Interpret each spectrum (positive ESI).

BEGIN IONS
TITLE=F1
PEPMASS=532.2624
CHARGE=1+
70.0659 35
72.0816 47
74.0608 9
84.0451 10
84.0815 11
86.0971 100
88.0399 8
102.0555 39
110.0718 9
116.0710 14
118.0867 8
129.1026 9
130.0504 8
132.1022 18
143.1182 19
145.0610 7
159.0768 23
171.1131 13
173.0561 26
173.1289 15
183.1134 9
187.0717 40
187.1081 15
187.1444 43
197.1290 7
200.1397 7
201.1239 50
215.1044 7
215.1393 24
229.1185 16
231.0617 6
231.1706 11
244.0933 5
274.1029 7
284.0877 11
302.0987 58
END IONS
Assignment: Likely formula C22H37N5O10 ([M+H]+, ion C22H38N5O10+). Observed at 9.1 min.
Peak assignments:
70.0659 C4H8N+
72.0816 C4H10N+
74.0608 C3H8NO+
84.0451 C4H6NO+
84.0815 C5H10N+
86.0971 C5H12N+
88.0399 C3H6NO2+
102.0555 C4H8NO2+
110.0718 C5H8N3+
116.0710 C5H10NO2+
118.0867 C5H12NO2+
129.1026 C6H13N2O+
130.0504 C5H8NO3+
132.1022 C6H14NO2+
143.1182 C7H15N2O+
145.0610 C5H9N2O3+
159.0768 C6H11N2O3+
171.1131 C8H15N2O2+
173.0561 C6H9N2O4+
173.1289 C8H17N2O2+
183.1134 C9H15N2O2+
187.0717 C7H11N2O4+
187.1081 C8H15N2O3+
187.1444 C9H19N2O2+
197.1290 C10H17N2O2+
200.1397 C9H18N3O2+
201.1239 C9H17N2O3+
215.1044 C9H15N2O4+
215.1393 C10H19N2O3+
229.1185 C10H17N2O4+
231.0617 C8H11N2O6+
231.1706 C11H23N2O3+
244.0933 C9H14N3O5+
284.0877 C11H14N3O6+
302.0987 C11H16N3O7+

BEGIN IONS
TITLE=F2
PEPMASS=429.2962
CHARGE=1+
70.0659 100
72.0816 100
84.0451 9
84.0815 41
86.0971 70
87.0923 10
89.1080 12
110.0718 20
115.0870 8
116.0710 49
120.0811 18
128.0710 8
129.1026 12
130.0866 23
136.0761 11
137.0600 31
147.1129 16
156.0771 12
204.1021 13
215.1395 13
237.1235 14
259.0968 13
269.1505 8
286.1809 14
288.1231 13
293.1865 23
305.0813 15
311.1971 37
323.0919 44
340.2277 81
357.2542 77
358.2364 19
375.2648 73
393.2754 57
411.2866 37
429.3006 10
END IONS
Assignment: Likely formula C22H40N2O6 ([M+H]+, ion C22H41N2O6+). Observed at 9.1 min.
Peak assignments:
70.0659 C4H8N+
72.0816 C4H10N+
84.0451 C4H6NO+
84.0815 C5H10N+
86.0971 C5H12N+
87.0923 C4H11N2+
89.1080 C4H13N2+
115.0870 C5H11N2O+
116.0710 C5H10NO2+
120.0811 C8H10N+
128.0710 C6H10NO2+
129.1026 C6H13N2O+
130.0866 C6H12NO2+
136.0761 C8H10NO+
137.0600 C8H9O2+
147.1129 C6H15N2O2+
204.1021 C12H14NO2+
215.1395 C10H19N2O3+
269.1505 C13H21N2O4+ (C9H20O2 lost)
311.1971 C16H27N2O4+ (C6H14O2 lost)
340.2277 C22H30NO2+ (H11NO4 lost)
357.2542 C22H33N2O2+ (H8O4 lost)
375.2648 C22H35N2O3+ (3 H2O lost)
393.2754 C22H37N2O4+ (2 H2O lost)
411.2866 C22H39N2O5+ (H2O lost)
429.3006 C22H41N2O6+ (precursor)

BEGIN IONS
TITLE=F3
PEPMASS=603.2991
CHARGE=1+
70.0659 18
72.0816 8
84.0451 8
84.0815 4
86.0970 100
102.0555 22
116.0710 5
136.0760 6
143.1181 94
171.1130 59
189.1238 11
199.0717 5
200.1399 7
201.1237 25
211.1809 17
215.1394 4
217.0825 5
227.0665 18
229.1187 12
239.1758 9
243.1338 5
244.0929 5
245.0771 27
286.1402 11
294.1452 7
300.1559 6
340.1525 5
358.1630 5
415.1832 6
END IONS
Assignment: Likely formula C25H42N6O11 ([M+H]+, ion C25H43N6O11+). Observed at 9.1 min.
Peak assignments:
70.0659 C4H8N+
72.0816 C4H10N+
84.0451 C4H6NO+
84.0815 C5H10N+
86.0970 C5H12N+
102.0555 C4H8NO2+
116.0710 C5H10NO2+
136.0760 C8H10NO+
143.1181 C7H15N2O+
171.1130 C8H15N2O2+
189.1238 C8H17N2O3+
199.0717 C8H11N2O4+
200.1399 C9H18N3O2+
201.1237 C9H17N2O3+
211.1809 C12H23N2O+
215.1394 C10H19N2O3+
217.0825 C8H13N2O5+
227.0665 C9H11N2O5+
229.1187 C10H17N2O4+
239.1758 C13H23N2O2+
244.0929 C9H14N3O5+
245.0771 C9H13N2O6+
286.1402 C12H20N3O5+
294.1452 C14H20N3O4+
300.1559 C13H22N3O5+
340.1525 C15H22N3O6+
358.1630 C15H24N3O7+
415.1832 C17H27N4O8+ (C8H16N2O3 lost)

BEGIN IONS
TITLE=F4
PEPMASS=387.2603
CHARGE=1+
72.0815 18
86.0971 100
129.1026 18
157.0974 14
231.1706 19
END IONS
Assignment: Likely formula C18H34N4O5 ([M+H]+, ion C18H35N4O5+). Observed at 9.0 min.
Peak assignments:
72.0815 C4H10N+
86.0971 C5H12N+
129.1026 C6H13N2O+
157.0974 C7H13N2O2+
231.1706 C11H23N2O3+ (C7H12N2O2 lost)

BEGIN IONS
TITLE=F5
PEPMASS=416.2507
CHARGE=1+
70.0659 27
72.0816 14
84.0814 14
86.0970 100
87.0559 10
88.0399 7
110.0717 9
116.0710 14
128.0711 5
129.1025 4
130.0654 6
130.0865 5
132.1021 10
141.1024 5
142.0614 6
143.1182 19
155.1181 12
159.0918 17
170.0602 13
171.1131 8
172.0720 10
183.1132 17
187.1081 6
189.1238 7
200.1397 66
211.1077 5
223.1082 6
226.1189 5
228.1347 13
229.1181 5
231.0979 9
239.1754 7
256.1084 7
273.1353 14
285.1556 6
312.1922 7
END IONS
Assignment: Likely formula C18H33N5O6 ([M+H]+, ion C18H34N5O6+). Likely class: Polypeptides. Observed at 9.1 min.
Peak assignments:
70.0659 C4H8N+
72.0816 C4H10N+
84.0814 C5H10N+
86.0970 C5H12N+
87.0559 C3H7N2O+
88.0399 C3H6NO2+
110.0717 C5H8N3+
116.0710 C5H10NO2+
128.0711 C6H10NO2+
129.1025 C6H13N2O+
130.0654 C9H8N+
130.0865 C6H12NO2+
132.1021 C6H14NO2+
141.1024 C7H13N2O+
142.0614 C5H8N3O2+
143.1182 C7H15N2O+
155.1181 C8H15N2O+
159.0918 C10H11N2+
170.0602 C11H8NO+
171.1131 C8H15N2O2+
172.0720 C6H10N3O3+
183.1132 C9H15N2O2+
187.1081 C8H15N2O3+
189.1238 C8H17N2O3+
200.1397 C9H18N3O2+
211.1077 C10H15N2O3+
223.1082 C11H15N2O3+ (C7H19N3O3 lost)
226.1189 C10H16N3O3+ (C8H18N2O3 lost)
228.1347 C10H18N3O3+ (C8H16N2O3 lost)
231.0979 C9H15N2O5+ (C9H19N3O lost)
239.1754 C13H23N2O2+ (C5H11N3O4 lost)
273.1353 C13H21O6+ (C5H13N5 lost)
285.1556 C12H21N4O4+ (C6H13NO2 lost)
312.1922 C15H26N3O4+ (C3H8N2O2 lost)

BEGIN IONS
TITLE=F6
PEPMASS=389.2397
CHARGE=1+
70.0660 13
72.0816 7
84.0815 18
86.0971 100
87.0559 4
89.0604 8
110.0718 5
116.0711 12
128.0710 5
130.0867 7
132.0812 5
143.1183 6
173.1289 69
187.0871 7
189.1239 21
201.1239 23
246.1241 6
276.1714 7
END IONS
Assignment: Likely formula C17H32N4O6 ([M+H]+, ion C17H33N4O6+). Observed at 9.1 min.
Peak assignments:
70.0660 C4H8N+
72.0816 C4H10N+
84.0815 C5H10N+
86.0971 C5H12N+
87.0559 C3H7N2O+
89.0604 C4H9O2+
110.0718 C5H8N3+
116.0711 C5H10NO2+
128.0710 C6H10NO2+
130.0867 C6H12NO2+
132.0812 C9H10N+
143.1183 C7H15N2O+
173.1289 C8H17N2O2+
187.0871 C11H11N2O+
189.1239 C8H17N2O3+
201.1239 C9H17N2O3+ (C8H16N2O3 lost)
276.1714 C15H22N3O2+ (C2H11NO4 lost)

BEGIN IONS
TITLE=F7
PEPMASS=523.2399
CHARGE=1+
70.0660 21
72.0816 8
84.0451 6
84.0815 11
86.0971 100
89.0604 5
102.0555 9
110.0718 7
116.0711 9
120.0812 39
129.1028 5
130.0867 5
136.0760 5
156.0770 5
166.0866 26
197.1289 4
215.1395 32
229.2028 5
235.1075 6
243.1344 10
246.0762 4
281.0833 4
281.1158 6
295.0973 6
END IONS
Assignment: Likely formula C24H34N4O9 ([M+H]+, ion C24H35N4O9+). Observed at 9.1 min.
Peak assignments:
70.0660 C4H8N+
72.0816 C4H10N+
84.0451 C4H6NO+
84.0815 C5H10N+
86.0971 C5H12N+
89.0604 C4H9O2+
102.0555 C4H8NO2+
110.0718 C5H8N3+
116.0711 C5H10NO2+
120.0812 C8H10N+
129.1028 C6H13N2O+
130.0867 C6H12NO2+
136.0760 C8H10NO+
156.0770 C6H10N3O2+
166.0866 C9H12NO2+
197.1289 C10H17N2O2+
215.1395 C10H19N2O3+
229.2028 C11H25N4O+
235.1075 C12H15N2O3+
243.1344 C11H19N2O4+
246.0762 C13H12NO4+
281.1158 C13H17N2O5+

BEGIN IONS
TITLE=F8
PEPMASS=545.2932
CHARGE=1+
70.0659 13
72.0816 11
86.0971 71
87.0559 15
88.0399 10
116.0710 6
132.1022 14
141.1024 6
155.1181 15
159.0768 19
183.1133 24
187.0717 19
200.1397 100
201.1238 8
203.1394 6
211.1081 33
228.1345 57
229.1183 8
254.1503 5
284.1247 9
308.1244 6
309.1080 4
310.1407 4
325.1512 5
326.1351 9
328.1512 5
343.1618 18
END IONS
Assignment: Likely formula C23H40N6O9 ([M+H]+, ion C23H41N6O9+). Observed at 9.1 min.
Peak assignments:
70.0659 C4H8N+
72.0816 C4H10N+
86.0971 C5H12N+
87.0559 C3H7N2O+
88.0399 C3H6NO2+
116.0710 C5H10NO2+
132.1022 C6H14NO2+
141.1024 C7H13N2O+
155.1181 C8H15N2O+
159.0768 C6H11N2O3+
183.1133 C9H15N2O2+
187.0717 C7H11N2O4+
200.1397 C9H18N3O2+
201.1238 C9H17N2O3+
203.1394 C9H19N2O3+
211.1081 C10H15N2O3+
228.1345 C10H18N3O3+
229.1183 C10H17N2O4+
254.1503 C12H20N3O3+
284.1247 C12H18N3O5+
308.1244 C14H18N3O5+
310.1407 C14H20N3O5+
326.1351 C14H20N3O6+
328.1512 C14H22N3O6+
343.1618 C14H23N4O6+

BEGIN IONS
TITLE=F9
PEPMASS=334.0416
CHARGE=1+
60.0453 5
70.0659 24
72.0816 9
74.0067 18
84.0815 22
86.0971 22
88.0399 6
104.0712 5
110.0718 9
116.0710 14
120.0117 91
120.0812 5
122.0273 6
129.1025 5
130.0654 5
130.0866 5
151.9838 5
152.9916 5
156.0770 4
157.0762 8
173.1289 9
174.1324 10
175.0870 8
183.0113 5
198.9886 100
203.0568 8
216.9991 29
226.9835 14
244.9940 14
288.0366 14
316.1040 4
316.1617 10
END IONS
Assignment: Likely formula C12H15NO6S2 ([M+H]+, ion C12H16NO6S2+). Likely class: Carboxylic acids and derivatives. Observed at 9.1 min.
Peak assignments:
60.0453 C2H6NO+
70.0659 C4H8N+
72.0816 C4H10N+
74.0067 C2H4NS+
84.0815 C5H10N+
86.0971 C5H12N+
88.0399 C3H6NO2+
104.0712 C4H10NO2+
116.0710 C5H10NO2+
120.0117 C3H6NO2S+
120.0812 C8H10N+
122.0273 C3H8NO2S+
130.0654 C9H8N+
130.0866 C6H12NO2+
151.9838 C3H6NO2S2+ (C9H10O4 lost)
183.0113 C8H7O3S+ (C4H9NO3S lost)
198.9886 C8H7O2S2+ (C4H9NO4 lost)
216.9991 C8H9O3S2+ (C4H7NO3 lost)
226.9835 C9H7O3S2+ (C3H9NO3 lost)
244.9940 C9H9O4S2+ (C3H7NO2 lost)
288.0366 C11H14NO4S2+ (CH2O2 lost)
Chance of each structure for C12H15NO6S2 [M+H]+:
NC(CSSC(Cc1ccc(O)c(O)c1)C(=O)O)C(=O)O (in silico) 0.19
none of these 0.81

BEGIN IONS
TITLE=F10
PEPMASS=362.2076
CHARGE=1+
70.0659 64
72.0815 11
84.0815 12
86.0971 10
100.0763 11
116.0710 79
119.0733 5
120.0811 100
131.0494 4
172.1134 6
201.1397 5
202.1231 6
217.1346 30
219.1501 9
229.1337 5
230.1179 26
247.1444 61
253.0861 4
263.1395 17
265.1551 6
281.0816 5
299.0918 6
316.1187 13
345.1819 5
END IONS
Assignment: Likely formula C19H27N3O4 ([M+H]+, ion C19H28N3O4+). Observed at 9.0 min.
Peak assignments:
70.0659 C4H8N+
72.0815 C4H10N+
84.0815 C5H10N+
86.0971 C5H12N+
100.0763 C5H10NO+
116.0710 C5H10NO2+
120.0811 C8H10N+
131.0494 C9H7O+
172.1134 C12H14N+ (C7H14N2O4 lost)
201.1397 C13H17N2+ (C6H11NO4 lost)
202.1231 C13H16NO+ (C6H12N2O3 lost)
217.1346 C13H17N2O+ (C6H11NO3 lost)
219.1501 C13H19N2O+ (C6H9NO3 lost)
229.1337 C14H17N2O+ (C5H11NO3 lost)
230.1179 C14H16NO2+ (C5H12N2O2 lost)
247.1444 C14H19N2O2+ (C5H9NO2 lost)
263.1395 C14H19N2O3+ (C5H9NO lost)
265.1551 C14H21N2O3+ (C5H7NO lost)
345.1819 C19H25N2O4+ (NH3 lost)
Chance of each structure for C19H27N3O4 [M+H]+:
NCCCCC(=O)NC(Cc1ccccc1)C(=O)N1CCCC1C(=O)O (in silico) 0.17
Val-Phe-Pro, CC(C)C(N)C(=O)NC(Cc1ccccc1)C(=O)N1CCCC1C(=O)O 0.04
none of these 0.79

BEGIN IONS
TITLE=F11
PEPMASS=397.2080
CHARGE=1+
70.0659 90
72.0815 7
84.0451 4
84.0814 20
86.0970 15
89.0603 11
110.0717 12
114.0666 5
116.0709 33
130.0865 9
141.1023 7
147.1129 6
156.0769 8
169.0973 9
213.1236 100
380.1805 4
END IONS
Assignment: Likely formula C18H28N4O6 ([M+H]+, ion C18H29N4O6+). Likely class: Polypeptides. Observed at 9.0 min.
Peak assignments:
70.0659 C4H8N+
72.0815 C4H10N+
84.0451 C4H6NO+
84.0814 C5H10N+
86.0970 C5H12N+
89.0603 C4H9O2+
110.0717 C5H8N3+
114.0666 C4H8N3O+
116.0709 C5H10NO2+
130.0865 C6H12NO2+
141.1023 C7H13N2O+
147.1129 C6H15N2O2+
156.0769 C6H10N3O2+
169.0973 C8H13N2O2+
213.1236 C10H17N2O3+ (C8H12N2O3 lost)
Chance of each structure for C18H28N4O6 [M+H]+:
CC(=O)NC(C)C(=O)NC(C)C(=O)N1CCCC1C(=O)N1CCCC1C(=O)O (in silico) 0.13
none of these 0.87

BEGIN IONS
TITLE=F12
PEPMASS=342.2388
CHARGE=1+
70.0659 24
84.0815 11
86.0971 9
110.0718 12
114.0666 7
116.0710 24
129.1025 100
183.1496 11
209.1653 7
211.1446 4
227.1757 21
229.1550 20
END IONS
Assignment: Likely formula C17H31N3O4 ([M+H]+, ion C17H32N3O4+). Observed at 9.1 min.
Peak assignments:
70.0659 C4H8N+
84.0815 C5H10N+
86.0971 C5H12N+
110.0718 C5H8N3+
114.0666 C4H8N3O+
116.0710 C5H10NO2+
129.1025 C6H13N2O+
183.1496 C10H19N2O+ (C7H13NO3 lost)
209.1653 C12H21N2O+ (C5H11NO3 lost)
211.1446 C11H19N2O2+ (C6H13NO2 lost)
227.1757 C12H23N2O2+ (C5H9NO2 lost)
229.1550 C11H21N2O3+ (C6H11NO lost)
Chance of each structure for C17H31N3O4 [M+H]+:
Ile-Ile-Pro, CCC(C)C(N)C(=O)NC(C(=O)N1CCCC1C(=O)O)C(C)CC 0.09
Ile-Leu-Pro, CCC(C)C(N)C(=O)NC(CC(C)C)C(=O)N1CCCC1C(=O)O 0.05
Leu-Ile-Pro, CCC(C)C(NC(=O)C(N)CC(C)C)C(=O)N1CCCC1C(=O)O 0.05
Leu-Leu-Pro, CC(C)CC(N)C(=O)NC(CC(C)C)C(=O)N1CCCC1C(=O)O 0.04
none of these 0.77

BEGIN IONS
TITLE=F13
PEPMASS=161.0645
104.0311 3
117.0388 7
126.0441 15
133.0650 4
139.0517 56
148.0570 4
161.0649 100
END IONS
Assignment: Unknown. Observed at 9.1 min.

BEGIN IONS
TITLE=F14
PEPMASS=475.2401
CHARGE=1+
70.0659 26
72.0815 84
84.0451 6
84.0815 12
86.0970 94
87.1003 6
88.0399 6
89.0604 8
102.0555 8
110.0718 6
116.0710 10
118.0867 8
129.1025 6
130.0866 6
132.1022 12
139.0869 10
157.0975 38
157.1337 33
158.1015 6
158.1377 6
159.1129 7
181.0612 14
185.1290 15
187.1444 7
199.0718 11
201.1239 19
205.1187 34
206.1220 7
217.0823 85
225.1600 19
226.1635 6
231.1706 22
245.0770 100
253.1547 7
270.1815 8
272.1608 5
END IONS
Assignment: Likely formula C20H34N4O9 ([M+H]+, ion C20H35N4O9+). Observed at 9.1 min.
Peak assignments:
70.0659 C4H8N+
72.0815 C4H10N+
84.0451 C4H6NO+
84.0815 C5H10N+
86.0970 C5H12N+
88.0399 C3H6NO2+
89.0604 C4H9O2+
102.0555 C4H8NO2+
110.0718 C5H8N3+
116.0710 C5H10NO2+
118.0867 C5H12NO2+
129.1025 C6H13N2O+
130.0866 C6H12NO2+
132.1022 C6H14NO2+
139.0869 C7H11N2O+
157.0975 C7H13N2O2+
157.1337 C8H17N2O+
159.1129 C7H15N2O2+
181.0612 C8H9N2O3+
185.1290 C9H17N2O2+
187.1444 C9H19N2O2+
199.0718 C8H11N2O4+
201.1239 C9H17N2O3+
205.1187 C8H17N2O4+
217.0823 C8H13N2O5+
225.1600 C12H21N2O2+
231.1706 C11H23N2O3+
245.0770 C9H13N2O6+
253.1547 C13H21N2O3+
270.1815 C13H24N3O3+
272.1608 C12H22N3O4+

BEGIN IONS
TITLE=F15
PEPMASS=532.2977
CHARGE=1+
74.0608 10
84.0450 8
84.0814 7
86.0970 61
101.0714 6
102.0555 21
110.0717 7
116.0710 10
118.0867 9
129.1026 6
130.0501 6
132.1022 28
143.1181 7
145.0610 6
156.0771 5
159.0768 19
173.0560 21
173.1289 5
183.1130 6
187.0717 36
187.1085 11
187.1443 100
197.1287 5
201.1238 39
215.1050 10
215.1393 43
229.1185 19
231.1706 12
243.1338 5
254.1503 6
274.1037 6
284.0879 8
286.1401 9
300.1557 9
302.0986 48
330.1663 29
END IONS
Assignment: Likely formula C23H41N5O9 ([M+H]+, ion C23H42N5O9+). Observed at 9.1 min.
Peak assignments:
74.0608 C3H8NO+
84.0450 C4H6NO+
84.0814 C5H10N+
86.0970 C5H12N+
101.0714 C4H9N2O+
102.0555 C4H8NO2+
110.0717 C5H8N3+
116.0710 C5H10NO2+
118.0867 C5H12NO2+
129.1026 C6H13N2O+
130.0501 C5H8NO3+
132.1022 C6H14NO2+
143.1181 C7H15N2O+
145.0610 C5H9N2O3+
156.0771 C6H10N3O2+
159.0768 C6H11N2O3+
173.0560 C6H9N2O4+
173.1289 C8H17N2O2+
183.1130 C9H15N2O2+
187.0717 C7H11N2O4+
187.1085 C8H15N2O3+
187.1443 C9H19N2O2+
197.1287 C10H17N2O2+
201.1238 C9H17N2O3+
215.1393 C10H19N2O3+
229.1185 C10H17N2O4+
231.1706 C11H23N2O3+
254.1503 C12H20N3O3+
274.1037 C10H16N3O6+
284.0879 C11H14N3O6+
286.1401 C12H20N3O5+
300.1557 C13H22N3O5+
302.0986 C11H16N3O7+
330.1663 C14H24N3O6+

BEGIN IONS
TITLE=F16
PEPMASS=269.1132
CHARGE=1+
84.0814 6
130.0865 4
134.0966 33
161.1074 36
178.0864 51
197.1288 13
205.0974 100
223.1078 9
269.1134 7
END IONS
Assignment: Ion formula C12H17N2O5+; adduct and structure open. Observed at 9.1 min.
Peak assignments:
84.0814 C5H10N+ (C7H7NO5 lost)
130.0865 C6H12NO2+ (C6H5NO3 lost)
134.0966 C9H12N+ (C3H5NO5 lost)
161.1074 C10H13N2+ (C2H4O5 lost)
178.0864 C10H12NO2+ (C2H5NO3 lost)
197.1288 C10H17N2O2+ (C2O3 lost)
205.0974 C11H13N2O2+ (CH2O2 + H2O lost)
223.1078 C11H15N2O3+ (CH2O2 lost)
269.1134 C12H17N2O5+ (precursor)

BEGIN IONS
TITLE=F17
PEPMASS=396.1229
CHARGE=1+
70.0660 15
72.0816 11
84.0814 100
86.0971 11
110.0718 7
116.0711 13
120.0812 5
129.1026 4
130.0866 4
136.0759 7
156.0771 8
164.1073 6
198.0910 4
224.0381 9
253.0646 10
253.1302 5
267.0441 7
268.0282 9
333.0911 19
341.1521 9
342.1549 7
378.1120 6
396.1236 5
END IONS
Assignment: Likely formula C17H21N3O6S ([M+H]+, ion C17H22N3O6S+). Observed at 9.1 min.
Peak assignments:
70.0660 C4H8N+
72.0816 C4H10N+
84.0814 C5H10N+
86.0971 C5H12N+
110.0718 C5H8N3+
116.0711 C5H10NO2+
120.0812 C8H10N+
129.1026 C6H13N2O+
130.0866 C6H12NO2+
136.0759 C8H10NO+
156.0771 C6H10N3O2+
164.1073 C10H14NO+
198.0910 C5H16N3O3S+ (C12H6O3 lost)
224.0381 C10H10NO3S+ (C7H12N2O3 lost)
253.0646 C11H13N2O3S+ (C6H9NO3 lost)
267.0441 C11H11N2O4S+ (C6H11NO2 lost)
268.0282 C11H10NO5S+ (C6H12N2O lost)
333.0911 C16H17N2O4S+ (CH5NO2 lost)
378.1120 C17H20N3O5S+ (H2O lost)
396.1236 C17H22N3O6S+ (precursor)

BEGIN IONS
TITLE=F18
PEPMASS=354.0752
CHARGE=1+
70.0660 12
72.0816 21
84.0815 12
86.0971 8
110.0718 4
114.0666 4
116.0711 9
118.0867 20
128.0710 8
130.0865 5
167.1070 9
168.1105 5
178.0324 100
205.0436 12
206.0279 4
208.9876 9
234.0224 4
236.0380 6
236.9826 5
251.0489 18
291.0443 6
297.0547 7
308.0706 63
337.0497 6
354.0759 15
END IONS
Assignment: Likely formula C14H15N3O6S ([M+H]+, ion C14H16N3O6S+). Likely class: Carboxylic acids and derivatives. Observed at 9.0 min.
Peak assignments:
70.0660 C4H8N+
72.0816 C4H10N+
84.0815 C5H10N+
110.0718 C5H8N3+
114.0666 C4H8N3O+
116.0711 C5H10NO2+
128.0710 C6H10NO2+
130.0865 C6H12NO2+
178.0324 C9H8NOS+ (C5H8N2O5 lost)
205.0436 C10H9N2OS+ (C4H7NO5 lost)
206.0279 C10H8NO2S+ (C4H8N2O4 lost)
208.9876 C4H5N2O6S+ (C10H11N lost)
234.0224 C11H8NO3S+ (C3H8N2O3 lost)
236.0380 C11H10NO3S+ (C3H6N2O3 lost)
251.0489 C11H11N2O3S+ (C3H5NO3 lost)
291.0443 C13H11N2O4S+ (CH5NO2 lost)
297.0547 C12H13N2O5S+ (C2H3NO lost)
308.0706 C13H14N3O4S+ (CH2O2 lost)
337.0497 C14H13N2O6S+ (NH3 lost)
354.0759 C14H16N3O6S+ (precursor)

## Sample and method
Species: Mus musculus
Mass spectrometer: Q-Exactive
Study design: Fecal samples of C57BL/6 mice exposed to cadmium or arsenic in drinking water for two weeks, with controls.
This injection: strain: C57BL/6; time: 2 weeks exposure; material: feces; medium: drinking water; method: nanoLC Q-Exactive positive DDA
Title: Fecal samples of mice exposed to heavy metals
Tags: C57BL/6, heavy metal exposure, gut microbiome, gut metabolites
